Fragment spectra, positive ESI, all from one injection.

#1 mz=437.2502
1. 70.0651/83.0 C4H8N+
2. 84.0443/5.2 C4H6NO+
3. 86.0964/40.2 C5H12N+
4. 95.0605/5.1 C5H7N2+
5. 101.0707/4.9 C4H9N2O+
6. 110.0712/90.9 C5H8N3+
7. 156.0767/100.0 C6H10N3O2+
8. 157.1338/9.9 C8H17N2O+
9. 162.1026/3.9
10. 166.0612/6.3 C7H8N3O2+
11. 207.1233/4.2
12. 235.1187/52.7 C11H15N4O2+
13. 253.1292/96.4 C11H17N4O3+ (C9H16N2O2 lost)
14. 437.2511/27.4 precursor
Assignment: Ion C20H33N6O5+, likely [M+H]+ of C20H32N6O5; structure open. Retention 2.6 min.
Chance of each structure for C20H32N6O5 [M+H]+: CCC(C)C(NC(=O)C(C)N)C(=O)N1CCCC1C(=O)NC(Cc1cnc[nH]1)C(=O)O (in silico) 8% | CC(C)CC(NC(=O)C(C)N)C(=O)N1CCCC1C(=O)NC(Cc1cnc[nH]1)C(=O)O (in silico) 7% | something else 85%

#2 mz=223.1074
1. 84.0805/1.0
2. 103.0540/3.5 C8H7+ (C3H8N2O3 lost)
3. 107.0493/1.5
4. 120.0807/100.0 C8H10N+ phenylalanine immonium
5. 131.0490/1.7 C9H7O+ (C2H8N2O2 lost)
6. 149.0232/3.3
7. 149.0597/1.1 C9H9O2+ from *C(Cc1ccccc1)C(=O)O
8. 166.0861/33.7 C9H12NO2+ from *NC(Cc1ccccc1)C(=O)O
9. 177.1020/11.0 C10H13N2O+ (CH2O2 lost)
10. 223.1083/3.0 precursor
Assignment: Putatively Glycyl-L-phenylalanine (C11H14N2O3, [M+H]+): NCC(=O)NC(Cc1ccccc1)C(=O)O Regioisomers cannot be ruled out by MS2. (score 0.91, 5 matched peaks). Retention 2.7 min.

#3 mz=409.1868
1. 70.0650/3.9
2. 84.0807/2.9
3. 118.0650/18.0 C8H8N+
4. 120.0806/3.0
5. 132.0805/5.8 C9H10N+
6. 142.0648/1.6
7. 143.0725/1.9
8. 144.0807/14.4 C10H10N+
9. 146.0599/51.3 C9H8NO+
10. 159.0916/6.4 C10H11N2+
11. 160.0754/1.6
12. 170.0598/3.4
13. 188.0704/100.0 C11H10NO2+
14. 205.0970/46.3 C11H13N2O2+
Assignment: Ion formula C22H25N4O4+; adduct and structure open. Retention 2.6 min.
Chance of each structure for C11H12N2O2 [2M+H]+: Tryptophan, NC(Cc1c[nH]c2ccccc12)C(=O)O 30% | something else 70%

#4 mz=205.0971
1. 74.0239/2.0 C2H4NO2+ (C9H9N lost)
2. 115.0542/3.3 C9H7+ (C2H6N2O2 lost)
3. 117.0699/3.4 C9H9+ (C2H4N2O2 lost)
4. 118.0650/41.7 C8H8N+ from *c1c[nH]c2ccccc12
5. 130.0653/3.1 C9H8N+ indolylmethyl (quinolinium)
6. 132.0807/11.2 C9H10N+ from *Cc1c[nH]c2ccccc12
7. 142.0652/3.7 C10H8N+ (CH5NO2 lost)
8. 143.0728/5.0
9. 144.0807/18.3 C10H10N+ (CH3NO2 lost)
10. 146.0599/94.1 C9H8NO+ (C2H5NO lost)
11. 159.0915/9.7 C10H11N2+ tryptophan immonium
12. 170.0599/6.6 C11H8NO+ (H2O + NH3 lost)
13. 188.0704/100.0 C11H10NO2+ (NH3 lost)
14. 205.0970/1.9 precursor
Assignment: Tryptophan, C11H12N2O2, [M+H]+, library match (level 2). SMILES NC(Cc1c[nH]c2ccccc12)C(=O)O. Retention 2.7 min.

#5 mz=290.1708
1. 60.0446/45.9 C2H6NO+
2. 72.0808/8.1 C4H10N+
3. 74.0599/28.6 C3H8NO+
4. 86.0600/18.4 C4H8NO+
5. 86.0963/100.0 C5H12N+
6. 87.0551/20.0 C3H7N2O+
7. 113.0708/17.5 C5H9N2O+ (C7H15NO4 lost)
8. 131.0814/94.6 C5H11N2O2+ (C7H13NO3 lost)
9. 132.1019/44.0 C6H14NO2+ (C6H10N2O3 lost)
10. 159.0763/72.9 C6H11N2O3+ (C6H13NO2 lost)
11. 177.0867/6.7 C6H13N2O4+ (C6H11NO lost)
12. 201.1234/6.0 C9H17N2O3+ (C3H7NO2 lost)
13. 203.1385/8.5 C9H19N2O3+ (C3H5NO2 lost)
14. 272.1595/6.7 C12H22N3O4+ (H2O lost)
Assignment: Ion C12H24N3O5+, likely [M+H]+ of C12H23N3O5; structure open. Retention 2.8 min.
Chance of each structure for C12H23N3O5 [M+H]+: Gly-Thr-Leu, CC(C)CC(NC(=O)C(NC(=O)CN)C(C)O)C(=O)O 15% | Gly-Thr-Ile, CCC(C)C(NC(=O)C(NC(=O)CN)C(C)O)C(=O)O 3% | something else 82%

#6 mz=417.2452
1. 60.0445/5.6 C2H6NO+
2. 60.0556/3.8
3. 69.0699/5.8 C5H9+
4. 70.0651/33.9 C4H8N+
5. 72.0807/17.7 C4H10N+
6. 84.0807/10.6 C5H10N+
7. 86.0963/100.0 C5H12N+
8. 115.0862/4.5 C5H11N2O+
9. 116.0705/5.8 C5H10NO2+
10. 129.1021/12.7 C6H13N2O+
11. 158.0920/5.7 C6H12N3O2+
12. 167.2134/3.8
13. 175.1190/13.8 C6H15N4O2+
14. 417.2434/55.9 precursor
Assignment: Ion C17H33N6O6+, likely [M+H]+ of C17H32N6O6; structure open. Retention 2.7 min.

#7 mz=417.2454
1. 60.0445/6.9 C2H6NO+
2. 60.0557/6.0
3. 69.0699/8.5 C5H9+
4. 70.0650/29.8 C4H8N+
5. 72.0808/15.4 C4H10N+
6. 84.0807/9.6 C5H10N+
7. 86.0963/100.0 C5H12N+
8. 112.0868/6.1 C5H10N3+
9. 116.0704/6.7 C5H10NO2+
10. 129.1022/9.4 C6H13N2O+
11. 147.1127/6.2 C6H15N2O2+
12. 158.0922/6.3 C6H12N3O2+
13. 175.1185/14.2 C6H15N4O2+
14. 417.2441/82.4 precursor
Assignment: Ion C17H33N6O6+, likely [M+H]+ of C17H32N6O6; structure open. Retention 2.8 min.

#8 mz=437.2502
1. 70.0651/57.0 C4H8N+
2. 84.0442/1.9
3. 86.0963/30.2 C5H12N+
4. 95.0602/3.3
5. 110.0711/74.8 C5H8N3+
6. 156.0766/63.7 C6H10N3O2+
7. 157.1331/8.1 C8H17N2O+
8. 162.1023/3.2
9. 166.0602/4.2 C7H8N3O2+
10. 185.1285/2.2
11. 207.1235/3.0
12. 235.1186/39.6 C11H15N4O2+
13. 253.1290/100.0 C11H17N4O3+ (C9H16N2O2 lost)
14. 437.2500/28.9 precursor
Assignment: Ion C20H33N6O5+, likely [M+H]+ of C20H32N6O5; structure open. Class: Polypeptides. Retention 2.7 min.
Chance of each structure for C20H32N6O5 [M+H]+: CCC(C)C(NC(=O)C(C)N)C(=O)N1CCCC1C(=O)NC(Cc1cnc[nH]1)C(=O)O (in silico) 8% | CC(C)CC(NC(=O)C(C)N)C(=O)N1CCCC1C(=O)NC(Cc1cnc[nH]1)C(=O)O (in silico) 7% | something else 85%

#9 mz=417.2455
1. 60.0557/5.8
2. 69.0699/7.4 C5H9+
3. 70.0651/32.6 C4H8N+
4. 72.0807/20.2 C4H10N+
5. 84.0807/13.9 C5H10N+
6. 86.0963/100.0 C5H12N+
7. 112.0865/5.8 C5H10N3+
8. 116.0705/8.2 C5H10NO2+
9. 129.1021/15.5 C6H13N2O+
10. 130.0862/5.3 C6H12NO2+
11. 147.1126/6.8 C6H15N2O2+
12. 158.0923/7.1 C6H12N3O2+
13. 175.1188/15.4 C6H15N4O2+
14. 417.2439/71.5 precursor
Assignment: Ion C17H33N6O6+, likely [M+H]+ of C17H32N6O6; structure open. Retention 2.8 min.

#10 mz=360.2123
1. 55.0542/2.8
2. 69.0699/6.0 C5H9+
3. 70.0651/8.1 C4H8N+
4. 72.0806/54.2 C4H10N+
5. 84.0445/6.3 C4H6NO+
6. 84.0806/22.4 C5H10N+
7. 86.0962/100.0 C5H12N+
8. 128.9553/3.2
9. 129.1019/10.5 C6H13N2O+
10. 148.0599/8.8 C5H10NO4+
11. 185.1647/34.3 C10H21N2O+ (C6H9NO5 lost)
12. 213.1599/19.0 C11H21N2O2+ (C5H9NO4 lost)
13. 247.1283/4.8 C10H19N2O5+ (C6H11NO lost)
14. 281.2157/3.6
Assignment: Ion C16H30N3O6+, likely [M+H]+ of C16H29N3O6; structure open. Class: Polypeptides. Retention 2.8 min.
Chance of each structure for C16H29N3O6 [M+H]+: Ile-Val-Glu, CCC(C)C(N)C(=O)NC(C(=O)NC(CCC(=O)O)C(=O)O)C(C)C 48% | Leu-Val-Glu, CC(C)CC(N)C(=O)NC(C(=O)NC(CCC(=O)O)C(=O)O)C(C)C 6% | Val-Ile-Glu, CCC(C)C(NC(=O)C(N)C(C)C)C(=O)NC(CCC(=O)O)C(=O)O 4% | something else 42%

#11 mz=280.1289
1. 70.0651/12.6 C4H8N+
2. 86.0963/16.6 C5H12N+ (C8H6N2O4 lost)
3. 87.0551/28.8 C3H7N2O+ (C10H11NO3 lost)
4. 120.0807/100.0 C8H10N+ (C5H8N2O4 lost)
5. 130.0652/10.3 C9H8N+ (C4H10N2O4 lost)
6. 149.0232/24.1 C8H5O3+ (C5H13N3O lost)
7. 166.0860/14.8 C9H12NO2+ (C4H6N2O2 lost)
8. 175.0866/28.2 C10H11N2O+ (C3H7NO3 lost)
9. 177.1021/36.1 C10H13N2O+ (C3H5NO3 lost)
10. 182.0598/12.4 C12H8NO+ (CH10N2O3 lost)
11. 200.0705/45.7 C12H10NO2+ (CH8N2O2 lost)
12. 221.0920/15.1 C11H13N2O3+ (C2H5NO lost)
13. 246.0759/36.3
14. 263.1021/17.5 C13H15N2O4+ (NH3 lost)
Assignment: Level 3: C13H17N3O4 | [M+H]+ | asparaginyl-phenylalanine or isomer | NC(=O)CC(N)C(=O)NC(Cc1ccccc1)C(=O)O. Retention 2.6 min.

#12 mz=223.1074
1. 74.0372/1.1
2. 89.0281/1.1
3. 92.0573/1.2
4. 103.0542/2.0 C8H7+ (C3H8N2O3 lost)
5. 107.0494/2.0
6. 120.0807/100.0 C8H10N+ phenylalanine immonium
7. 131.0491/2.1 C9H7O+ (C2H8N2O2 lost)
8. 149.0233/4.0
9. 149.0596/2.0 C9H9O2+ from *C(Cc1ccccc1)C(=O)O
10. 163.1106/1.1
11. 166.0861/29.4 C9H12NO2+ from *NC(Cc1ccccc1)C(=O)O
12. 172.0735/1.2
13. 177.1020/13.3 C10H13N2O+ (CH2O2 lost)
14. 223.1089/1.6 precursor
Assignment: Putatively Glycyl-L-phenylalanine (C11H14N2O3, [M+H]+): NCC(=O)NC(Cc1ccccc1)C(=O)O. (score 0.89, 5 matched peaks). Retention 2.7 min.

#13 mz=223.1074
1. 58.0653/2.8 C3H8N+ (C8H7NO3 lost)
2. 61.0336/1.3
3. 103.0542/2.4 C8H7+ (C3H8N2O3 lost)
4. 120.0807/100.0 C8H10N+ phenylalanine immonium
5. 121.0640/1.5
6. 131.0500/1.5
7. 146.0598/3.1
8. 149.0233/5.3
9. 166.0861/41.1 C9H12NO2+ from *NC(Cc1ccccc1)C(=O)O
10. 177.1021/15.4 C10H13N2O+ (CH2O2 lost)
11. 188.0705/3.0
12. 223.1086/3.5 precursor
Assignment: [M+H]+, C11H14N2O3, NCC(=O)NC(Cc1ccccc1)C(=O)O, Glycyl-L-phenylalanine [level 2]. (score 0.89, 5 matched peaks). Retention 2.8 min.

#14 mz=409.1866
1. 70.0651/2.5
2. 74.0235/1.0
3. 84.0806/1.3
4. 118.0649/14.3 C8H8N+
5. 120.0811/1.8
6. 130.0651/1.1
7. 132.0805/4.9 C9H10N+
8. 143.0733/1.6
9. 144.0807/11.8 C10H10N+
10. 146.0599/56.4 C9H8NO+
11. 159.0920/6.2 C10H11N2+
12. 170.0602/3.8
13. 188.0704/100.0 C11H10NO2+
14. 205.0970/41.1 C11H13N2O2+
Assignment: Ion formula C22H25N4O4+; adduct and structure open. Retention 2.7 min.
Chance of each structure for C11H12N2O2 [2M+H]+: Tryptophan, NC(Cc1c[nH]c2ccccc12)C(=O)O 30% | something else 70%

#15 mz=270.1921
1. 60.0557/3.8
2. 70.0650/11.0 C4H8N+
3. 86.0964/12.1 C5H12N+ (C7H12N4O2 lost)
4. 98.0599/41.3 C5H8NO+ (C7H16N4O lost)
5. 110.0599/6.9 C6H8NO+ (C6H16N4O lost)
6. 112.0865/3.0
7. 113.1070/8.6 C6H13N2+ (C6H11N3O2 lost)
8. 138.1275/8.3 C9H16N+ (C3H8N4O2 lost)
9. 141.1017/7.0 C7H13N2O+ (C5H11N3O lost)
10. 166.1226/6.3 C10H16NO+ (C2H8N4O lost)
11. 183.1491/60.9 C10H19N2O+ (C2H5N3O lost)
12. 211.1438/100.0 C11H19N2O2+ (CH5N3 lost)
13. 253.1653/9.4 C12H21N4O2+ (NH3 lost)
14. 270.1919/98.2 precursor
Assignment: Ion C12H24N5O2+, likely [M+H]+ of C12H23N5O2; structure open. Class: Carboxylic acids and derivatives. Retention 2.7 min.
Chance of each structure for C12H23N5O2 [M+H]+: cyclo(L-Leu-Arg), CC(C)CC1NC(=O)C(CCCNC(=N)N)NC1=O 44% | CCC(C)C1NC(=O)C(CCCNC(=N)N)NC1=O (in silico) 7% | something else 49%

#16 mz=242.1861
1. 69.0697/5.0 C5H9+ (C7H15N3O2 lost)
2. 84.0807/35.8 C5H10N+ (C7H14N2O2 lost)
3. 85.0396/13.2 C3H5N2O+ (C9H19NO lost)
4. 86.0963/25.1 C5H12N+ (C7H12N2O2 lost)
5. 112.0757/11.3 C6H10NO+ (C6H14N2O lost)
6. 113.0343/7.6 C4H5N2O2+ (C8H19N lost)
7. 113.1073/18.1 C6H13N2+ (C6H11NO2 lost)
8. 129.1023/4.9 C6H13N2O+ (C6H11NO lost)
9. 141.1022/29.1 C7H13N2O+ (C5H11NO lost)
10. 152.1435/8.7 C10H18N+ (C2H6N2O2 lost)
11. 169.0972/5.2 C8H13N2O2+ (C4H11N lost)
12. 197.1647/18.4 C11H21N2O+ (CH3NO lost)
13. 225.1595/86.2 C12H21N2O2+ (NH3 lost)
14. 242.1859/100.0 precursor
Assignment: Ion C12H24N3O2+, likely [M+H]+ of C12H23N3O2; structure open. Retention 2.6 min.
Chance of each structure for C12H23N3O2 [M+H]+: 3-(4-aminobutyl)-6-(2-methylpropyl)piperazine-2,5-dione, CC(C)CC1NC(=O)C(CCCCN)NC1=O 40% | 3-(4-aminobutyl)-6-[(2S)-butan-2-yl]piperazine-2,5-dione, CCC(C)C1NC(=O)C(CCCCN)NC1=O (in silico) 10% | something else 50%

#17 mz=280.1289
1. 70.0652/20.6 C4H8N+
2. 87.0552/51.4 C3H7N2O+ (C10H11NO3 lost)
3. 103.0539/23.5 C8H7+ (C5H11N3O4 lost)
4. 120.0807/100.0 C8H10N+ phenylalanine immonium
5. 149.0233/15.6 C8H5O3+ (C5H13N3O lost)
6. 166.0860/34.2 C9H12NO2+ from *NC(Cc1ccccc1)C(=O)O
7. 172.0751/18.2 C11H10NO+ (C2H8N2O3 lost)
8. 175.0863/57.1 C10H11N2O+ (C3H7NO3 lost)
9. 177.1019/14.3 C10H13N2O+ (C3H5NO3 lost)
10. 182.0599/18.4 C12H8NO+ (CH10N2O3 lost)
11. 200.0704/89.2 C12H10NO2+ (CH8N2O2 lost)
12. 221.0918/44.4 C11H13N2O3+ from *C(N)C(=O)NC(Cc1ccccc1)C(=O)O
13. 246.0761/55.9
14. 263.1023/37.7 C13H15N2O4+ (NH3 lost)
Assignment: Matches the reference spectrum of asparaginyl-phenylalanine. Formula C13H17N3O4, ion [M+H]+, structure c1ccccc1CC(NC(=O)C(N)CC(N)=O)C(=O)O. Retention 2.8 min.

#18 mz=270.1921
1. 60.0558/4.1
2. 70.0649/6.7 C4H8N+
3. 74.9614/2.7
4. 86.0962/8.8 C5H12N+ (C7H12N4O2 lost)
5. 98.0599/26.0 C5H8NO+ (C7H16N4O lost)
6. 110.0599/3.6 C6H8NO+ (C6H16N4O lost)
7. 113.1073/3.8 C6H13N2+ (C6H11N3O2 lost)
8. 138.1276/6.7 C9H16N+ (C3H8N4O2 lost)
9. 141.1020/5.1 C7H13N2O+ (C5H11N3O lost)
10. 166.1221/5.7 C10H16NO+ (C2H8N4O lost)
11. 183.1489/40.5 C10H19N2O+ (C2H5N3O lost)
12. 211.1439/66.7 C11H19N2O2+ (CH5N3 lost)
13. 253.1650/6.3 C12H21N4O2+ (NH3 lost)
14. 270.1920/100.0 precursor
Assignment: Ion C12H24N5O2+, likely [M+H]+ of C12H23N5O2; structure open. Class: Carboxylic acids and derivatives. Retention 2.7 min.
Chance of each structure for C12H23N5O2 [M+H]+: cyclo(L-Leu-Arg), CC(C)CC1NC(=O)C(CCCNC(=N)N)NC1=O 44% | CCC(C)C1NC(=O)C(CCCNC(=N)N)NC1=O (in silico) 7% | something else 49%

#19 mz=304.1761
1. 69.0699/20.3 C5H9+
2. 74.0600/30.3 C3H8NO+
3. 86.0963/82.5 C5H12N+
4. 98.0599/34.4 C5H8NO+
5. 120.0806/17.8 C8H10N+ (C7H12N4O2 lost)
6. 130.0649/64.5 C9H8N+ (C6H14N4O2 lost)
7. 187.1435/18.5 C9H19N2O2+ (C6H3N3 lost)
8. 191.1018/21.5
9. 200.1068/16.7 C13H14NO+ (C2H8N4O lost)
10. 215.1390/25.7
11. 217.1335/32.6 C13H17N2O+ (C2H5N3O lost)
12. 226.8934/13.9
13. 245.1281/75.6 C14H17N2O2+ (CH5N3 lost)
14. 304.1757/100.0 precursor
Assignment: Tentative composition C15H22N5O2+. Retention 2.7 min.
Chance of each structure for C15H21N5O2 [M+H]+: N=C(N)NCCCC1NC(=O)C(Cc2ccccc2)NC1=O 11% | something else 89%

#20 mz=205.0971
1. 74.0234/2.1 C2H4NO2+ (C9H9N lost)
2. 115.0544/2.8 C9H7+ (C2H6N2O2 lost)
3. 117.0572/1.9
4. 117.0698/2.6 C9H9+ (C2H4N2O2 lost)
5. 118.0650/44.0 C8H8N+ from *c1c[nH]c2ccccc12
6. 130.0649/4.5 C9H8N+ indolylmethyl (quinolinium)
7. 132.0807/11.2 C9H10N+ from *Cc1c[nH]c2ccccc12
8. 142.0651/4.8 C10H8N+ (CH5NO2 lost)
9. 143.0728/6.4
10. 144.0806/21.4 C10H10N+ (CH3NO2 lost)
11. 146.0599/98.3 C9H8NO+ (C2H5NO lost)
12. 159.0915/10.7 C10H11N2+ tryptophan immonium
13. 170.0599/7.1 C11H8NO+ (H2O + NH3 lost)
14. 188.0704/100.0 C11H10NO2+ (NH3 lost)
Assignment: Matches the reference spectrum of Tryptophan. Formula C11H12N2O2, ion [M+H]+, structure NC(Cc1c[nH]c2ccccc12)C(=O)O. A positional isomer or stereoisomer could give the same spectrum. Retention 2.7 min.

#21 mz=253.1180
1. 60.0445/65.4 C2H6NO+ (C10H11NO3 lost)
2. 70.0651/6.1 C4H8N+ (C8H9NO4 lost)
3. 103.0541/2.9
4. 110.0711/5.3
5. 120.0807/100.0 C8H10N+ (C4H7NO4 lost)
6. 131.0489/2.2 C9H7O+ (C3H10N2O3 lost)
7. 144.0810/2.5 C10H10N+ (C2H7NO4 lost)
8. 149.0596/2.5 C9H9O2+ (C3H8N2O2 lost)
9. 156.0769/4.8
10. 162.0913/3.0 C10H12NO+ (C2H5NO3 lost)
11. 166.0861/67.2 C9H12NO2+ (C3H5NO2 lost)
12. 207.1126/16.2 C11H15N2O2+ (CH2O2 lost)
13. 235.1088/2.9
14. 253.1175/17.8 precursor
Assignment: [M+H]+ of C12H16N2O4. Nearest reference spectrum Ser-phe, NC(CO)C(=O)NC(Cc1ccccc1)C(=O)O; the fit is partial, so an isomer is as likely. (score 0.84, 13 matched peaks). Retention 2.8 min.

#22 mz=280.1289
1. 70.0652/16.7 C4H8N+
2. 86.0964/13.3 C5H12N+ (C8H6N2O4 lost)
3. 87.0551/27.9 C3H7N2O+ (C10H11NO3 lost)
4. 103.0541/10.7 C8H7+ (C5H11N3O4 lost)
5. 120.0807/100.0 C8H10N+ (C5H8N2O4 lost)
6. 149.0235/14.2 C8H5O3+ (C5H13N3O lost)
7. 166.0861/14.4 C9H12NO2+ (C4H6N2O2 lost)
8. 172.0754/11.3 C11H10NO+ (C2H8N2O3 lost)
9. 175.0859/25.0 C10H11N2O+ (C3H7NO3 lost)
10. 177.1021/33.1 C10H13N2O+ (C3H5NO3 lost)
11. 200.0705/38.4 C12H10NO2+ (CH8N2O2 lost)
12. 221.0918/19.6 C11H13N2O3+ (C2H5NO lost)
13. 246.0764/31.5
14. 263.1023/15.0 C13H15N2O4+ (NH3 lost)
Assignment: Tentative: asparaginyl-phenylalanine (C13H17N3O4, [M+H]+), c1ccccc1CC(NC(=O)C(N)CC(N)=O)C(=O)O, or a close isomer. Retention 2.7 min.

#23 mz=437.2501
1. 70.0651/82.2 C4H8N+
2. 86.0963/43.4 C5H12N+
3. 95.0602/4.4 C5H7N2+
4. 110.0711/100.0 C5H8N3+
5. 116.0706/2.7
6. 138.0658/3.1
7. 156.0766/91.5 C6H10N3O2+
8. 157.1333/9.2 C8H17N2O+
9. 162.1025/4.0 C9H12N3+
10. 166.0607/4.7 C7H8N3O2+
11. 207.1240/3.9
12. 235.1185/49.3 C11H15N4O2+
13. 253.1290/85.5 C11H17N4O3+ (C9H16N2O2 lost)
14. 437.2489/22.9 precursor
Assignment: Ion C20H33N6O5+, likely [M+H]+ of C20H32N6O5; structure open. Retention 2.7 min.
Chance of each structure for C20H32N6O5 [M+H]+: CCC(C)C(NC(=O)C(C)N)C(=O)N1CCCC1C(=O)NC(Cc1cnc[nH]1)C(=O)O (in silico) 8% | CC(C)CC(NC(=O)C(C)N)C(=O)N1CCCC1C(=O)NC(Cc1cnc[nH]1)C(=O)O (in silico) 7% | something else 85%

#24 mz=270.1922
1. 60.0556/4.1
2. 70.0651/5.6 C4H8N+
3. 85.0392/2.6 C3H5N2O+ (C9H19N3O lost)
4. 86.0965/10.2 C5H12N+ (C7H12N4O2 lost)
5. 98.0599/25.6 C5H8NO+ (C7H16N4O lost)
6. 110.0604/3.8 C6H8NO+ (C6H16N4O lost)
7. 113.1070/3.7 C6H13N2+ (C6H11N3O2 lost)
8. 138.1273/4.5 C9H16N+ (C3H8N4O2 lost)
9. 141.1019/5.1 C7H13N2O+ (C5H11N3O lost)
10. 166.1226/5.8 C10H16NO+ (C2H8N4O lost)
11. 183.1492/35.9 C10H19N2O+ (C2H5N3O lost)
12. 211.1439/58.9 C11H19N2O2+ (CH5N3 lost)
13. 253.1660/10.6 C12H21N4O2+ (NH3 lost)
14. 270.1922/100.0 precursor
Assignment: Ion C12H24N5O2+, likely [M+H]+ of C12H23N5O2; structure open. Class: Carboxylic acids and derivatives. Retention 2.8 min.
Chance of each structure for C12H23N5O2 [M+H]+: cyclo(L-Leu-Arg), CC(C)CC1NC(=O)C(CCCNC(=N)N)NC1=O 44% | CCC(C)C1NC(=O)C(CCCNC(=N)N)NC1=O (in silico) 7% | something else 49%

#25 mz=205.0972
1. 74.0236/2.0 C2H4NO2+ (C9H9N lost)
2. 115.0542/3.2 C9H7+ (C2H6N2O2 lost)
3. 117.0574/1.7
4. 117.0700/2.8 C9H9+ (C2H4N2O2 lost)
5. 118.0650/43.9 C8H8N+ from *c1c[nH]c2ccccc12
6. 130.0651/3.5 C9H8N+ indolylmethyl (quinolinium)
7. 132.0808/10.7 C9H10N+ from *Cc1c[nH]c2ccccc12
8. 142.0650/4.7 C10H8N+ (CH5NO2 lost)
9. 143.0730/5.4
10. 144.0807/21.4 C10H10N+ (CH3NO2 lost)
11. 146.0600/100.0 C9H8NO+ (C2H5NO lost)
12. 159.0916/10.4 C10H11N2+ tryptophan immonium
13. 170.0599/7.8 C11H8NO+ (H2O + NH3 lost)
14. 188.0704/92.0 C11H10NO2+ (NH3 lost)
Assignment: [M+H]+ of Tryptophan (C11H12N2O2); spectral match. NC(Cc1c[nH]c2ccccc12)C(=O)O. Retention 2.6 min.

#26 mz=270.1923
1. 70.0651/12.7 C4H8N+
2. 86.0963/10.6 C5H12N+ (C7H12N4O2 lost)
3. 98.0600/35.1 C5H8NO+ (C7H16N4O lost)
4. 138.1278/9.5 C9H16N+ (C3H8N4O2 lost)
5. 166.1223/8.7 C10H16NO+ (C2H8N4O lost)
6. 183.1486/48.8 C10H19N2O+ (C2H5N3O lost)
7. 193.8369/5.9
8. 211.1442/83.3 C11H19N2O2+ (CH5N3 lost)
9. 270.1926/100.0 precursor
Assignment: Ion C12H24N5O2+, likely [M+H]+ of C12H23N5O2; structure open. Class: Carboxylic acids and derivatives. Retention 2.6 min.
Chance of each structure for C12H23N5O2 [M+H]+: cyclo(L-Leu-Arg), CC(C)CC1NC(=O)C(CCCNC(=N)N)NC1=O 44% | CCC(C)C1NC(=O)C(CCCNC(=N)N)NC1=O (in silico) 7% | something else 49%

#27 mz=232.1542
1. 57.0336/1.7
2. 60.0810/10.4 C3H10N+ (C8H12O4 lost)
3. 69.0697/2.7
4. 71.0492/2.3
5. 85.0283/100.0 C4H5O2+ (C7H17NO2 lost)
6. 86.0963/19.5 C5H12N+ (C6H10O4 lost)
7. 87.0997/7.4
8. 137.1299/1.9
9. 173.0808/11.8 C8H13O4+ (C3H9N lost)
10. 232.1540/39.6 precursor
Assignment: Fragments are those of a acylcarnitine. Mass fits CAR 4:0, C11H21NO4, as [M+H]+. Retention 2.7 min.

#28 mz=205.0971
1. 74.0236/1.7 C2H4NO2+ (C9H9N lost)
2. 115.0540/2.7 C9H7+ (C2H6N2O2 lost)
3. 117.0697/3.1 C9H9+ (C2H4N2O2 lost)
4. 118.0650/45.8 C8H8N+ from *c1c[nH]c2ccccc12
5. 130.0651/4.2 C9H8N+ indolylmethyl (quinolinium)
6. 132.0807/11.6 C9H10N+ from *Cc1c[nH]c2ccccc12
7. 142.0650/5.6 C10H8N+ (CH5NO2 lost)
8. 143.0729/6.6
9. 144.0807/21.9 C10H10N+ (CH3NO2 lost)
10. 146.0599/100.0 C9H8NO+ (C2H5NO lost)
11. 159.0916/11.0 C10H11N2+ tryptophan immonium
12. 170.0597/8.1 C11H8NO+ (H2O + NH3 lost)
13. 188.0704/96.7 C11H10NO2+ (NH3 lost)
14. 205.0962/2.6 precursor
Assignment: C11H12N2O2, seen as [M+H]+. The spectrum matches Tryptophan, NC(Cc1c[nH]c2ccccc12)C(=O)O (MSI level 2). Retention 2.8 min.

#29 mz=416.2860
1. 70.0651/17.7 C4H8N+
2. 72.0807/72.7 C4H10N+
3. 84.0443/5.2 C4H6NO+
4. 84.0807/72.0 C5H10N+
5. 86.0963/75.7 C5H12N+
6. 129.1021/53.1 C6H13N2O+
7. 130.0858/27.1 C6H12NO2+
8. 143.1178/8.7 C7H15N2O+
9. 147.1130/19.0 C6H15N2O2+
10. 216.7983/5.3
11. 246.1806/8.7 C11H24N3O3+ (C8H14N2O2 lost)
12. 260.1956/13.1
13. 369.8720/5.4
14. 416.2867/100.0 precursor
Assignment: Ion C19H38N5O5+, likely [M+H]+ of C19H37N5O5; structure open. Retention 2.8 min.

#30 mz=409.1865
1. 70.0651/2.0
2. 118.0650/14.0 C8H8N+
3. 130.0650/1.6
4. 132.0808/3.8
5. 142.0650/1.4
6. 143.0727/1.8
7. 144.0807/10.3 C10H10N+
8. 146.0599/51.2 C9H8NO+
9. 159.0915/5.8 C10H11N2+
10. 170.0598/2.8
11. 188.0704/100.0 C11H10NO2+
12. 205.0969/47.2 C11H13N2O2+
Assignment: Ion formula C22H25N4O4+; adduct and structure open. Retention 2.7 min.
Chance of each structure for C11H12N2O2 [2M+H]+: Tryptophan, NC(Cc1c[nH]c2ccccc12)C(=O)O 30% | something else 70%

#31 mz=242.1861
1. 69.0698/4.5 C5H9+ (C7H15N3O2 lost)
2. 84.0807/37.4 C5H10N+ (C7H14N2O2 lost)
3. 85.0395/13.0 C3H5N2O+ (C9H19NO lost)
4. 86.0963/27.7 C5H12N+ (C7H12N2O2 lost)
5. 112.0756/13.6 C6H10NO+ (C6H14N2O lost)
6. 113.0344/10.6 C4H5N2O2+ (C8H19N lost)
7. 113.1071/29.4 C6H13N2+ (C6H11NO2 lost)
8. 129.1022/4.8 C6H13N2O+ (C6H11NO lost)
9. 141.1021/31.8 C7H13N2O+ (C5H11NO lost)
10. 152.1433/9.4 C10H18N+ (C2H6N2O2 lost)
11. 169.0969/6.2 C8H13N2O2+ (C4H11N lost)
12. 197.1645/21.4 C11H21N2O+ (CH3NO lost)
13. 225.1594/87.7 C12H21N2O2+ (NH3 lost)
14. 242.1859/100.0 precursor
Assignment: Ion C12H24N3O2+, likely [M+H]+ of C12H23N3O2; structure open. Retention 2.7 min.
Chance of each structure for C12H23N3O2 [M+H]+: 3-(4-aminobutyl)-6-(2-methylpropyl)piperazine-2,5-dione, CC(C)CC1NC(=O)C(CCCCN)NC1=O 40% | 3-(4-aminobutyl)-6-[(2S)-butan-2-yl]piperazine-2,5-dione, CCC(C)C1NC(=O)C(CCCCN)NC1=O (in silico) 10% | something else 50%

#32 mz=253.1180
1. 60.0445/68.7 C2H6NO+ (C10H11NO3 lost)
2. 70.0653/2.1 C4H8N+ (C8H9NO4 lost)
3. 87.0550/3.1 C3H7N2O+ (C9H10O3 lost)
4. 103.0539/2.0
5. 110.0712/1.6
6. 120.0807/100.0 C8H10N+ (C4H7NO4 lost)
7. 131.0494/2.1 C9H7O+ (C3H10N2O3 lost)
8. 149.0590/2.5 C9H9O2+ (C3H8N2O2 lost)
9. 156.9038/1.3
10. 162.0914/2.6 C10H12NO+ (C2H5NO3 lost)
11. 166.0862/69.4 C9H12NO2+ (C3H5NO2 lost)
12. 207.1126/17.3 C11H15N2O2+ (CH2O2 lost)
13. 235.1074/4.4 C12H15N2O3+ (H2O lost)
14. 253.1175/21.1 precursor
Assignment: Tentative: Ser-phe (C12H16N2O4, [M+H]+), NC(CO)C(=O)NC(Cc1ccccc1)C(=O)O, or a close isomer. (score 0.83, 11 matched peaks). Retention 2.8 min.

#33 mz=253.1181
1. 60.0445/61.2 C2H6NO+ (C10H11NO3 lost)
2. 70.0291/1.9
3. 70.0650/3.5 C4H8N+ (C8H9NO4 lost)
4. 87.0553/2.2 C3H7N2O+ (C9H10O3 lost)
5. 103.0540/4.1
6. 110.0712/4.3
7. 120.0807/100.0 C8H10N+ (C4H7NO4 lost)
8. 156.0766/3.5
9. 162.0904/2.0 C10H12NO+ (C2H5NO3 lost)
10. 166.0861/55.3 C9H12NO2+ (C3H5NO2 lost)
11. 207.1127/13.6 C11H15N2O2+ (CH2O2 lost)
12. 235.1076/5.2 C12H15N2O3+ (H2O lost)
13. 244.7630/2.1
14. 253.1171/14.3 precursor
Assignment: Formula C12H16N2O4, ion [M+H]+. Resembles Ser-phe (NC(CO)C(=O)NC(Cc1ccccc1)C(=O)O) but not peak for peak; possibly an isomer. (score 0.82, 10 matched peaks). Retention 2.6 min.

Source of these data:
Organism: Mus musculus
Mass spectrometer: Q Exactive
Material: duodenum
Genotype: Baat knockout
Extract: 70% methanol
Study: BAAT knockout mouse metabolome
Repository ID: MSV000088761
